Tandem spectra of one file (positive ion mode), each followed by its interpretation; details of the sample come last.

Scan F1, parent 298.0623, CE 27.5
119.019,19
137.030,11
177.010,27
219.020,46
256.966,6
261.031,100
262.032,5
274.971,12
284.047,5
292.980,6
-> Not annotated.

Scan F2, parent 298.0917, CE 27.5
126.055,5 C6H8NO2+
136.039,19 C7H6NO2+
154.050,100 C7H8NO3+
298.092,32 C13H16NO7+ (precursor)
-> The ion is C13H16NO7+.

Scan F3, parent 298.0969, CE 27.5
61.011,5 C2H5S+
136.062,100 C5H6N5+ protonated adenine
-> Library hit: 5'-methylthioadenosine; C11H15N5O3S; [M+H]+; CSCC1OC(n2cnc3c(N)ncnc32)C(O)C1O.

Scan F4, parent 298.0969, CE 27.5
61.012,5 C2H5S+
136.062,100 C5H6N5+ protonated adenine
-> [M+H]+, C11H15N5O3S, C1(n2cnc3c(N)ncnc32)OC(CSC)C(O)C1O, 5'-methylthioadenosine [level 2].

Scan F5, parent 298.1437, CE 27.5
107.050,3 C7H7O+
176.071,3 C10H10NO2+
252.103,2 C16H14NO2+ loss of C2H6O
254.118,14 C16H16NO2+ loss of C2H4O
266.118,3 C17H16NO2+ loss of CH4O
268.097,2 C16H14NO3+ loss of C2H6
269.105,6 C16H15NO3+•
282.113,41 C17H16NO3+ loss of CH4
283.120,9 C17H17NO3+•
298.144,100 C18H20NO3+ (precursor)
-> Likely formula C18H19NO3 ([M+H]+, ion C18H20NO3+).
Chance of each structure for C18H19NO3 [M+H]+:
- 4-[(6,7-dimethoxy-3,4-dihydroisoquinolin-1-yl)methyl]phenol, COc1cc2c(cc1OC)C(Cc1ccc(O)cc1)=NCC2 (0.47)
- something else (0.53)

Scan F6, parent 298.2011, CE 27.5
70.066,46 C4H8N+
81.070,6 C6H9+
83.073,7
84.081,6 C5H10N+
136.062,16 C4H10NO4+
226.180,6 C13H24NO2+ loss of C3H4O2
254.175,96 C14H24NO3+ loss of C2H4O
256.191,10 C14H26NO3+ loss of C2H2O
275.057,12
298.201,100 C16H28NO4+ (precursor)
-> The ion is C16H28NO4+.

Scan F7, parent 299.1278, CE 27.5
95.050,78 C6H7O+
95.086,24 C7H11+
107.050,74 C7H7O+
135.044,100 C8H7O2+
163.039,65 C9H7O3+
175.076,27 C11H11O2+
243.138,41 C16H19O2+ loss of C2O2
253.122,46 C17H17O2+ loss of CH2O2
271.133,60
299.127,42 C18H19O4+ (precursor)
-> The ion is C18H19O4+.
Chance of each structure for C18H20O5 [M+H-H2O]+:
- Monocillin VI, CC1CC=CCCC=CC(=O)Cc2cc(O)cc(O)c2C(=O)O1 (0.21)
- CC1C=CC(=O)CCCC=Cc2cc(O)cc(O)c2C(=O)OC1 (0.12)
- something else (0.67)

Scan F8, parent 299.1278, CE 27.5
107.050,100 C7H7O+
131.049,20 C9H7O+
133.065,22 C9H9O+
145.065,28 C10H9O+
225.091,39 C15H13O2+ loss of C3H6O2
237.091,42 C16H13O2+ loss of C2H6O2
239.107,24 C16H15O2+ loss of C2H4O2
251.107,21 C17H15O2+ loss of CH4O2
267.090,39
285.101,53
-> The ion is C18H19O4+.

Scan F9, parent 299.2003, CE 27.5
91.055,18 C7H7+
95.050,40 C6H7O+
105.070,26 C8H9+
107.086,21 C8H11+
109.065,20 C7H9O+
119.086,49 C9H11+
145.101,46 C11H13+
157.101,20 C12H13+
281.190,20 C20H25O+ loss of H2O
299.200,100 C20H27O2+ (precursor)
-> The ion is C20H27O2+.

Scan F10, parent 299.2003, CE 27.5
91.055,27 C7H7+
105.070,17 C8H9+
119.049,9 C8H7O+
119.086,14 C9H11+
129.070,9 C10H9+
131.086,42 C10H11+
159.080,100 C11H11O+
273.078,49
281.190,22 C20H25O+ loss of H2O
299.200,44 C20H27O2+ (precursor)
-> The ion is C20H27O2+.

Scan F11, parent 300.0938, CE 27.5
107.049,6 C7H7O+
136.062,100 C5H6N5+
164.057,7
168.088,6 C6H10N5O+
178.072,19
-> Likely formula C10H13N5O6 ([M+H]+, ion C10H14N5O6+).

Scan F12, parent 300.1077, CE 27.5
107.050,100 C7H7O+
136.062,5 C4H10NO4+
-> The ion is C13H18NO7+.

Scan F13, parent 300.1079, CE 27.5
70.066,42 C4H8N+
72.081,15 C4H10N+
84.081,19 C5H10N+
85.029,38 C4H5O2+
86.097,27 C5H12N+
91.055,16 C7H7+
107.050,20 C7H7O+
120.045,100 C7H6NO+
138.055,34 C7H8NO2+
198.055,24 C12H8NO2+
-> Likely formula C13H17NO7 ([M+H]+, ion C13H18NO7+).
Chance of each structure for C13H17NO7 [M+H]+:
- O=C(O)c1ccccc1NC1OC(CO)C(O)C(O)C1O (0.35)
- anthraniloyl-O-glucose, Nc1ccccc1C(=O)OC1OC(CO)C(O)C(O)C1O (0.05)
- something else (0.60)

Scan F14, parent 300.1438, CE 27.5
93.070,7 C7H9+
103.055,4 C8H7+
121.065,100 C8H9O+
138.091,6 C8H12NO+
151.061,4 C5H11O5+
168.088,5 C5H14NO5+
-> The ion is C14H22NO6+.

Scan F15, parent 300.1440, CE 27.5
91.055,4 C7H7+
93.070,7 C7H9+
103.055,5 C8H7+
107.050,4 C7H7O+
121.065,100 C8H9O+
138.091,6 C8H12NO+
178.071,5 C6H12NO5+
-> The ion is C14H22NO6+.

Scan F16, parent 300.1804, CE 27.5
81.034,28 C5H5O+
81.071,28 C6H9+
90.056,28 C3H8NO2+
193.122,34 C12H17O2+
210.149,100 C12H20NO2+ loss of C3H6O3
211.133,52 C12H19O3+ loss of C3H7NO2
228.159,58 C12H22NO3+ loss of C3H4O2
254.175,40 C14H24NO3+ loss of CH2O2
256.154,30
300.181,46 C15H26NO5+ (precursor)
-> The ion is C15H26NO5+.

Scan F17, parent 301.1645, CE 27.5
67.055,97 C5H7+
79.055,99 C6H7+
81.071,76 C6H9+
93.070,85 C7H9+
107.050,72 C7H7O+
111.044,90 C6H7O2+
135.117,76 C10H15+
145.101,74 C11H13+
163.112,100 C11H15O+
301.165,89 C15H25O6+ (precursor)
-> The ion is C15H25O6+.

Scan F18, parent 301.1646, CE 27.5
67.055,52 C5H7+
81.071,42 C6H9+
83.050,63 C5H7O+
93.070,51 C7H9+
111.044,100 C6H7O2+
153.127,46 C10H17O+
163.112,64 C11H15O+
181.122,81 C11H17O2+
191.107,73 C12H15O2+
227.128,69 C12H19O4+ loss of C3H6O2
-> Best ion formula, uncertain: C15H25O6+.

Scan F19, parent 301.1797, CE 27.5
81.071,25 C6H9+
91.055,36 C7H7+
107.049,32 C7H7O+
133.065,44 C9H9O+
145.065,52 C10H9O+
147.044,49 C9H7O2+
157.065,100 C11H9O+
161.060,61 C10H9O2+
229.159,31 C16H21O+ loss of C3H4O2
301.178,41 C19H25O3+ (precursor)
-> The ion is C19H25O3+.

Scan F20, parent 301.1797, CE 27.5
81.071,25 C6H9+
91.055,36 C7H7+
107.049,32 C7H7O+
133.065,44 C9H9O+
145.065,52 C10H9O+
147.044,49 C9H7O2+
157.065,100 C11H9O+
161.060,61 C10H9O2+
229.159,31 C16H21O+ loss of C3H4O2
301.178,41 C19H25O3+ (precursor)
-> The ion is C19H25O3+.

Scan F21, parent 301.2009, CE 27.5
67.055,75 C5H7+
71.050,69 C4H7O+
79.055,40 C6H7+
81.071,100 C6H9+
91.055,59 C7H7+
93.070,46 C7H9+
107.050,50 C7H7O+
107.086,31 C8H11+
133.101,45 C10H13+
284.136,32
-> The ion is C16H29O5+.

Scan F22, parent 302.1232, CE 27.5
70.066,5 C4H8N+
107.049,100 C7H7O+
122.060,13 C7H8NO+
141.041,6
142.072,4
152.057,4 C4H10NO5+
170.067,9 C4H12NO6+
178.071,18 C6H12NO5+
196.082,47 C6H14NO6+
302.124,9 C13H20NO7+ (precursor)
-> Likely formula C13H19NO7 ([M+H]+, ion C13H20NO7+).
Chance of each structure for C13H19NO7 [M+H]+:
- O=C(O)C(O)C(O)C(O)C(O)CNCc1ccccc1O (in silico) (0.13)
- something else (0.87)

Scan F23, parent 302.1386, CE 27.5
86.097,14 C5H12N+
90.055,49 C3H8NO2+
107.049,100 C7H7O+
196.097,6 C10H14NO3+
-> Likely formula C17H19NO4 ([M+H]+, ion C17H20NO4+).
Chance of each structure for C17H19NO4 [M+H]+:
- 3-[bis[(2-hydroxyphenyl)methyl]amino]propanoic acid, O=C(O)CCN(Cc1ccccc1O)Cc1ccccc1O (0.16)
- CC(C(=O)O)N(Cc1ccccc1O)Cc1ccccc1O (in silico) (0.03)
- COC(=O)CN(Cc1ccccc1O)Cc1ccccc1O (in silico) (0.03)
- something else (0.78)

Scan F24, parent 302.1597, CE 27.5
58.066,100 C3H8N+
70.066,8 C4H8N+
84.081,12 C5H10N+
101.060,9 C5H9O2+
107.049,76 C7H7O+
123.044,8 C7H7O2+
145.110,14
146.117,57 C7H16NO2+
252.159,45
302.159,43 C14H24NO6+ (precursor)
-> The ion is C14H24NO6+.

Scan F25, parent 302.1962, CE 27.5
67.055,9 C5H7+
81.071,10 C6H9+
86.097,20 C5H12N+
143.118,14
153.018,12 C7H5O4+
168.138,15 C10H18NO+
194.154,13 C12H20NO+
212.164,67 C12H22NO2+ loss of C3H6O3
229.050,10
258.170,100 C13H24NO4+ loss of C2H4O
-> The ion is C15H28NO5+.

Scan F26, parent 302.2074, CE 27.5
69.071,8 C5H9+
70.066,5 C4H8N+
75.056,11 C2H7N2O+
86.097,100 C5H12N+
132.102,9 C6H14NO2+
135.044,5 C8H7O2+
143.118,72 C7H15N2O+
163.039,5 C9H7O3+
171.113,13 C8H15N2O2+
-> Likely formula C14H27N3O4 ([M+H]+, ion C14H28N3O4+).
Chance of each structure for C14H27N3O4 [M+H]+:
- Gly-Ile-Ile, CCC(C)C(NC(=O)C(NC(=O)CN)C(C)CC)C(=O)O (0.17)
- Gly-Leu-Ile, CCC(C)C(NC(=O)C(CC(C)C)NC(=O)CN)C(=O)O (0.05)
- Gly-Ile-Leu, CCC(C)C(NC(=O)CN)C(=O)NC(CC(C)C)C(=O)O (0.04)
- something else (0.74)

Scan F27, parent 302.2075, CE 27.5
70.066,24 C4H8N+
72.082,100 C4H10N+
81.034,13 C5H5O+
84.081,18 C5H10N+
86.097,56 C5H12N+
143.118,54 C7H15N2O+
157.134,15 C8H17N2O+
171.113,20 C8H15N2O2+
193.123,14 C12H17O2+
210.149,13 C12H20NO2+ loss of C2H8N2O2
-> Likely formula C14H27N3O4 ([M+H]+, ion C14H28N3O4+).
Chance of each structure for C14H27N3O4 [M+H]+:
- Ala-Ile-Val, CCC(C)C(NC(=O)C(C)N)C(=O)NC(C(=O)O)C(C)C (0.08)
- Ala-Val-Ile, CCC(C)C(NC(=O)C(NC(=O)C(C)N)C(C)C)C(=O)O (0.07)
- something else (0.85)

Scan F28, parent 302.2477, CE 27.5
67.055,15 C5H7+
79.055,19 C6H7+
81.071,14 C6H9+
91.055,21 C7H7+
93.070,21 C7H9+
98.061,24 C5H8NO+
105.070,13 C8H9+
107.086,10 C8H11+
119.086,10 C9H11+
302.248,100 C20H32NO+ (precursor)
-> The ion is C20H32NO+.

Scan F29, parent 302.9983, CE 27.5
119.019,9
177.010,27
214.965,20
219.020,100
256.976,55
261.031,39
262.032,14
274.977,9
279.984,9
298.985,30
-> Not annotated.

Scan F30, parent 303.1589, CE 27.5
91.055,18 C7H7+
107.049,38 C7H7O+
135.044,100 C8H7O2+
137.023,20 C7H5O3+
153.018,26 C7H5O4+
163.039,89 C9H7O3+
181.050,44 C9H9O4+
229.050,24
257.153,34 C17H21O2+ loss of CH2O2
285.149,18 C18H21O3+ loss of H2O
-> The ion is C18H23O4+.

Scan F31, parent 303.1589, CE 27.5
91.055,9 C7H7+
121.065,20 C8H9O+
149.060,17 C9H9O2+
151.075,21 C9H11O2+
175.075,14 C11H11O2+
189.091,34 C12H13O2+
191.107,8 C12H15O2+
229.122,23 C15H17O2+ loss of C3H6O2
257.153,23 C17H21O2+ loss of CH2O2
303.159,100 C18H23O4+ (precursor)
-> The ion is C18H23O4+.

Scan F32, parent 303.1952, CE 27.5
93.070,19 C7H9+
105.070,16 C8H9+
107.086,14 C8H11+
145.101,15 C11H13+
173.096,25 C12H13O+
177.091,31 C11H13O2+
191.106,18 C12H15O2+
209.117,19 C12H17O3+ loss of C7H10
285.185,26 C19H25O2+ loss of H2O
303.196,100 C19H27O3+ (precursor)
-> The ion is C19H27O3+.

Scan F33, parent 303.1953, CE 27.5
81.071,12 C6H9+
93.070,17 C7H9+
107.086,12 C8H11+
145.101,13 C11H13+
173.096,25 C12H13O+
177.091,29
191.107,19 C12H15O2+
209.117,18
285.185,21 C19H25O2+ loss of H2O
303.195,100 C19H27O3+ (precursor)
-> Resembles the [M+H-2H2O]+ spectrum of Dihydroartemisinin (CC1CCC2C(C)C(O)OC3OC4(C)CCC1C32OO4, m/z 249.1485); the precursor differs by +C4H6. (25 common, 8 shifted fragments) Ion formula C19H27O3+. The scaffold is a hypothesis.

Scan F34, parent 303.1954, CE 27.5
93.070,17 C7H9+
105.071,15 C8H9+
107.086,13 C8H11+
145.102,15 C11H13+
173.096,19 C12H13O+
177.091,31 C11H13O2+
191.107,17 C12H15O2+
209.117,21
285.185,19
303.196,100 C19H27O3+ (precursor)
-> The ion is C19H27O3+.

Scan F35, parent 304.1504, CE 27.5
70.066,24 C4H8N+
84.081,14 C5H10N+
86.061,20 C4H8NO+
114.055,48 C5H8NO2+
185.092,100 C8H13N2O3+
214.965,22
219.020,12
256.976,50
286.139,50
298.985,35
-> Likely formula C12H21N3O6 ([M+H]+, ion C12H22N3O6+).
Chance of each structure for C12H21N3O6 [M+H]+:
- Nicotianamine, NC(CCNC(CCN1CCC1C(=O)O)C(=O)O)C(=O)O (0.38)
- something else (0.62)

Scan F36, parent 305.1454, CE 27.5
60.045,4 C2H6NO+
70.066,49 C4H8N+
87.067,4
102.055,20 C4H8NO2+
116.071,16 C5H10NO2+
143.056,100 C4H7N4O2+
148.060,4 C5H10NO4+
190.082,5 C6H12N3O4+
305.145,21 C11H21N4O6+ (precursor)
-> Likely formula C11H20N4O6 ([M+H]+, ion C11H21N4O6+).

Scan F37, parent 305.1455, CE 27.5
70.066,40 C4H8N+
102.055,16 C4H8NO2+
116.071,11 C5H10NO2+
143.056,100 C4H7N4O2+
305.145,16 C11H21N4O6+ (precursor)
-> Likely formula C11H20N4O6 ([M+H]+, ion C11H21N4O6+).

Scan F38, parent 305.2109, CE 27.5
55.055,56 C4H7+
57.034,60 C3H5O+
67.055,66 C5H7+
79.055,62 C6H7+
81.071,62 C6H9+
91.055,90 C7H7+
105.070,58 C8H9+
117.070,50 C9H9+
119.086,62 C9H11+
273.185,100 C18H25O2+ loss of CH4O
-> The ion is C19H29O3+.

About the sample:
Study organism: Cucurbita moschata
MS platform: Q Exactive
Project: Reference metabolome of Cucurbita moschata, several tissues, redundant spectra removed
